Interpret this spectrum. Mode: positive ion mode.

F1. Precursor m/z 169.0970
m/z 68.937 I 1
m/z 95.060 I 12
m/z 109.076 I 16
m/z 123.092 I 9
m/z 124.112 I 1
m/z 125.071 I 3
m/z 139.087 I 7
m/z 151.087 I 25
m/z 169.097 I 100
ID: Composition C8H13N2O2+; not identified further. Estimated probability 1.00. Observed at 444 s.

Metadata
Species: Komagataella phaffii
Mass spectrometer: Q Exactive HF
Method: HILIC BEH Amide, positive mode, Q Exactive HF, ddMS2
Data set: Komagataella phaffii metabolites BEH Amide 10mM HCOONH4 17min
Tags: yeast, HILIC, metabolites
